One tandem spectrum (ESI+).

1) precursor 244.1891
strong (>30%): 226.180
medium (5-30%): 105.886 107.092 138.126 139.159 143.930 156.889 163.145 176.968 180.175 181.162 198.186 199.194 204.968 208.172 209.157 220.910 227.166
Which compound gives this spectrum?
Composition C13H26NO3+; not identified further. (p = 0.96). RT = 673 s

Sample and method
Organism: Peltigera hymenina (lichen)
Instrument: maXis
Preparation in this study: Lichen surface scraped with a needle, extracted with organic solvent (50:50 acetonitrile/water), analysed by UHPLC on a C18 column with Maxis Q-TOF, positive ESI, data-dependent MS/MS.
Sample metadata: method: UHPLC C18, Maxis Q-TOF, positive ESI; material: lichen surface scrape; extract: 50:50 acetonitrile/water
Study: Peltigera sp Lichen Average Surface Scrape
